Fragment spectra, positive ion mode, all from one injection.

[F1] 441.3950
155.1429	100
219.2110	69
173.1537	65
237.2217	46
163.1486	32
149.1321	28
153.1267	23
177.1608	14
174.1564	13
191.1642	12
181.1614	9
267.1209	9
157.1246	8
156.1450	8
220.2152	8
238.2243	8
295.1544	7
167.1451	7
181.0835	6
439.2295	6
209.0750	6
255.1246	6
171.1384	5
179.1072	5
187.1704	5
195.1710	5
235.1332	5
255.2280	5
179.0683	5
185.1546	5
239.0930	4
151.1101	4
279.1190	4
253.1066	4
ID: Likely formula C27H52O4 ([M+H]+, ion C27H53O4+). (p = 0.96). Observed at 7.0 min.
Ranked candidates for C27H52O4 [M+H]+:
- CCCCCCCCCCCCCCC(CC(=O)O)OC(=O)CCCCCCCCC 29%
- 9-decanoyloxyheptadecanoic acid, CCCCCCCCCC(=O)OC(CCCCCCCC)CCCCCCCC(=O)O 9%
- none of these 62%
Peak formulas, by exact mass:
- 237.2217 C16H29O+
- 219.2110 C16H27+
- 191.1642 C10H23O3+
- 179.1072 C11H15O2+
- 173.1537 C10H21O2+
- 171.1384 C10H19O2+
- 163.1486 C12H19+
- 155.1429 C10H19O+
- 153.1267 C10H17O+
- 149.1321 C11H17+

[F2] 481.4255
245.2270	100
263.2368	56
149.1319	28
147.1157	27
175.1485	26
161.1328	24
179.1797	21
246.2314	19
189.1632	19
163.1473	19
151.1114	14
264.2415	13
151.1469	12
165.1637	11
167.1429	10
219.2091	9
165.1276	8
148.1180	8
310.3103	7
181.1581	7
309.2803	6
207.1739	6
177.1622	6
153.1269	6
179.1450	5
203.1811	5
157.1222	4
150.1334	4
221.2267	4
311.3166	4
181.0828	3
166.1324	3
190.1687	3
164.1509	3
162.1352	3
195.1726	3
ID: C30H56O4, [M+H]+, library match (level 2). SMILES CCCCCCCCCCCC(=O)OC(CC=CCCCCCCCC(=O)O)CCCCCC Chain, branch and double-bond positions are not determined. Observed at 7.3 min.
Peak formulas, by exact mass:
- 263.2368 C18H31O+
- 245.2270 C18H29+
- 221.2267 C16H29+
- 207.1739 C14H23O+
- 189.1632 C14H21+
- 181.1581 C12H21O+
- 179.1797 C13H23+
- 175.1485 C13H19+
- 167.1429 C11H19O+
- 165.1637 C12H21+
- 165.1276 C11H17O+
- 163.1473 C12H19+
- 161.1328 C12H17+
- 153.1269 C10H17O+
- 151.1114 C10H15O+
- 149.1319 C11H17+
- 147.1157 C11H15+

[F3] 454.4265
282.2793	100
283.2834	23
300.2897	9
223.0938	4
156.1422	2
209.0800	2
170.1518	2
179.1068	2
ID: Composition C28H56NO3+; not identified further. (p = 0.90). Observed at 6.9 min.
Peak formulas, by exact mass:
- 300.2897 C18H38NO2+
- 282.2793 C18H36NO+

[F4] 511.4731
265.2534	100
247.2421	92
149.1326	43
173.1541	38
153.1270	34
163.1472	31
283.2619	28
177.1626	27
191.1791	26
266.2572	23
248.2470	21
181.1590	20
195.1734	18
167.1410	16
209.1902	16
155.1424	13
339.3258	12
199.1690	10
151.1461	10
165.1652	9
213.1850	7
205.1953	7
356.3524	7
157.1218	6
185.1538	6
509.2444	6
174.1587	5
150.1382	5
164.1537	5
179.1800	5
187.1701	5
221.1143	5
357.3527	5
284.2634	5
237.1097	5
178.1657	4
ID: Composition C32H63O4+; not identified further. (p = 1.00). Observed at 8.2 min.
Peak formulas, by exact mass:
- 339.3258 C22H43O2+
- 283.2619 C18H35O2+
- 265.2534 C18H33O+
- 247.2421 C18H31+
- 213.1850 C13H25O2+
- 209.1902 C14H25O+
- 205.1953 C15H25+
- 199.1690 C12H23O2+
- 195.1734 C13H23O+
- 191.1791 C14H23+
- 187.1701 C11H23O2+
- 185.1538 C11H21O2+
- 181.1590 C12H21O+
- 179.1800 C13H23+
- 173.1541 C10H21O2+
- 163.1472 C12H19+
- 157.1218 C9H17O2+
- 155.1424 C10H19O+
- 153.1270 C10H17O+
- 149.1326 C11H17+

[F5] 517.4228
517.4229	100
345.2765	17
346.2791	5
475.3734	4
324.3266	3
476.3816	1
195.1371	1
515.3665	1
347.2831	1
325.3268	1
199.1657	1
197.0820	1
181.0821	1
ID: Likely formula C31H58O4 ([M+Na]+, ion C31H58NaO4+). Another ion of the same compound would help confirm this. (p = 0.93). Observed at 7.5 min.
Peak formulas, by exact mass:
- 517.4229 precursor
- 345.2765 C21H38NaO2+
- 195.1371 C12H19O2+

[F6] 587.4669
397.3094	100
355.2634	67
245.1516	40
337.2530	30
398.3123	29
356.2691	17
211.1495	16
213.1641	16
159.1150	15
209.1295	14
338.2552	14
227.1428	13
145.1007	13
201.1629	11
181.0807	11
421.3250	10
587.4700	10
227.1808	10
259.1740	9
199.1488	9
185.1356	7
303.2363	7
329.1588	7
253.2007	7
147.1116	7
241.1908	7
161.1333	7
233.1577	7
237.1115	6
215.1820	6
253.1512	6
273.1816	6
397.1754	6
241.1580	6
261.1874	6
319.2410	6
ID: Composition C37H63O5+; not identified further. (p = 0.94). Observed at 7.6 min.
Peak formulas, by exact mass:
- 587.4700 precursor
- 397.3094 C27H41O2+
- 355.2634 C24H35O2+
- 319.2410 C24H31+
- 241.1580 C17H21O+
- 237.1115 C13H17O4+
- 227.1428 C16H19O+
- 213.1641 C16H21+
- 201.1629 C15H21+
- 199.1488 C15H19+
- 161.1333 C12H17+
- 145.1007 C11H13+

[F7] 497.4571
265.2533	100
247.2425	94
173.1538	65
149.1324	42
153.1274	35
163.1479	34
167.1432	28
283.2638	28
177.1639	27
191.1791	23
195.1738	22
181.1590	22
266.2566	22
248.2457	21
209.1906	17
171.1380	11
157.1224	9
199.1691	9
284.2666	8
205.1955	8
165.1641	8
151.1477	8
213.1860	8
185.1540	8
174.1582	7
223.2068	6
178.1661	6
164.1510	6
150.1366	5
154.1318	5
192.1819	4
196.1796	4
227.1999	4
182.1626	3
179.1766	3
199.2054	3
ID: C31H60O4, [M+H]+, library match (level 2). SMILES CCCCCCCCCCCCCCCCCCCC(OC(=O)CCCCCCCCC)C(=O)O Chain isomers are possible. Observed at 7.9 min.
Peak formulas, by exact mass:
- 283.2638 C18H35O2+
- 265.2533 C18H33O+
- 247.2425 C18H31+
- 227.1999 C14H27O2+
- 209.1906 C14H25O+
- 205.1955 C15H25+
- 199.2054 C13H27O+
- 199.1691 C12H23O2+
- 195.1738 C13H23O+
- 191.1791 C14H23+
- 185.1540 C11H21O2+
- 181.1590 C12H21O+
- 177.1639 C13H21+
- 173.1538 C10H21O2+
- 171.1380 C10H19O2+
- 167.1432 C11H19O+
- 165.1641 C12H21+
- 163.1479 C12H19+
- 157.1224 C9H17O2+
- 153.1274 C10H17O+
- 151.1477 C11H19+
- 149.1324 C11H17+

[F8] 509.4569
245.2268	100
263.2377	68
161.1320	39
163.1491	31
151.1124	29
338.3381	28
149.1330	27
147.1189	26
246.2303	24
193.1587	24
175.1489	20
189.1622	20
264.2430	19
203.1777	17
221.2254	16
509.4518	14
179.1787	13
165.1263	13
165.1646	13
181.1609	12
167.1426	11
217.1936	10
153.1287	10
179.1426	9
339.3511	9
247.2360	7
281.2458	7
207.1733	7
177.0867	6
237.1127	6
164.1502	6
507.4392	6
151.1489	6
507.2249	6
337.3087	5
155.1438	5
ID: Composition C32H61O4+; not identified further. Likely class: Fatty Acyls. (p = 0.99). Observed at 7.8 min.
Peak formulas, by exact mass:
- 509.4518 precursor
- 337.3087 C22H41O2+
- 263.2377 C18H31O+
- 245.2268 C18H29+
- 221.2254 C16H29+
- 207.1733 C14H23O+
- 193.1587 C13H21O+
- 179.1787 C13H23+
- 179.1426 C12H19O+
- 175.1489 C13H19+
- 167.1426 C11H19O+
- 165.1646 C12H21+
- 165.1263 C11H17O+
- 161.1320 C12H17+
- 155.1438 C10H19O+
- 151.1489 C11H19+
- 151.1124 C10H15O+
- 149.1330 C11H17+

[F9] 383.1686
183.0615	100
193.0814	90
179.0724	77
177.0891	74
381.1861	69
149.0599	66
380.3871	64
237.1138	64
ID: Not annotated. Observed at 7.3 min.

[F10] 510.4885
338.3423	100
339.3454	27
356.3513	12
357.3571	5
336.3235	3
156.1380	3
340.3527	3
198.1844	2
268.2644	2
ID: Composition C32H64NO3+; not identified further. (p = 0.94). Observed at 7.4 min.
Peak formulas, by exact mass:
- 356.3513 C22H46NO2+
- 338.3423 C22H44NO+

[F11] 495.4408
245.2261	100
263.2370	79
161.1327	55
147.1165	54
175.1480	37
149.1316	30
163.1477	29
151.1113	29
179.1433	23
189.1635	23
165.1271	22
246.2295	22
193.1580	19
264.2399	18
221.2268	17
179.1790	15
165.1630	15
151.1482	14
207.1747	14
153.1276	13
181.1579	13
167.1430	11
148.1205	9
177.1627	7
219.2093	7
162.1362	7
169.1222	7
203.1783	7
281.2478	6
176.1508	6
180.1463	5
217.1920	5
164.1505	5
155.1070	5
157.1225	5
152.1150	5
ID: Composition C31H59O4+; not identified further. Likely class: Fatty Acyls. (p = 1.00). Observed at 7.5 min.
Peak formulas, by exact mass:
- 281.2478 C18H33O2+
- 263.2370 C18H31O+
- 245.2261 C18H29+
- 221.2268 C16H29+
- 207.1747 C14H23O+
- 203.1783 C15H23+
- 193.1580 C13H21O+
- 189.1635 C14H21+
- 181.1579 C12H21O+
- 179.1790 C13H23+
- 179.1433 C12H19O+
- 177.1627 C13H21+
- 175.1480 C13H19+
- 169.1222 C10H17O2+
- 167.1430 C11H19O+
- 165.1630 C12H21+
- 165.1271 C11H17O+
- 163.1477 C12H19+
- 161.1327 C12H17+
- 157.1225 C9H17O2+
- 155.1070 C9H15O2+
- 153.1276 C10H17O+
- 151.1482 C11H19+
- 151.1113 C10H15O+
- 149.1316 C11H17+
- 147.1165 C11H15+

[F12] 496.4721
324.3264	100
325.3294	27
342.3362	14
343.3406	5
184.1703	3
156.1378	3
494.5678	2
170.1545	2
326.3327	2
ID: Likely formula C31H61NO3 ([M+H]+, ion C31H62NO3+). Likely class: Fatty Acyls. (p = 0.91). Observed at 7.1 min.
Peak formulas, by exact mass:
- 342.3362 C21H44NO2+
- 324.3264 C21H42NO+

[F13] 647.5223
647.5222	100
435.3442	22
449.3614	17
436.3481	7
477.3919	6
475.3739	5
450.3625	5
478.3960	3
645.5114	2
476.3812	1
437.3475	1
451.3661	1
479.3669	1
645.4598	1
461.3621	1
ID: Tentative composition C38H72NaO6+. Observed at 7.9 min.
Peak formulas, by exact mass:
- 647.5222 precursor
- 475.3739 C28H52NaO4+
- 435.3442 C25H48NaO4+

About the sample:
MS platform: maXis
Study design: Synthetic mixtures of acyl esters were made by esterification with fatty acids of different chain lengths and analysed by LC-MS/MS to create reference MS/MS spectra. These spectra support reverse metabolomics searches of public data. No biological comparison is designed.
Preparation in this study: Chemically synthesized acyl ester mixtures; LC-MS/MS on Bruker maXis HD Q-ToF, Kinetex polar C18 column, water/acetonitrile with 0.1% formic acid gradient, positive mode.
Sample metadata: run type: standard; material: synthetic acyl ester mixture with fatty acid C10:0; method: LC-MS/MS, maXis Q-ToF, positive mode
Study: Synthetic mixtures of acyl esters
Tags: acyl esters, lipid
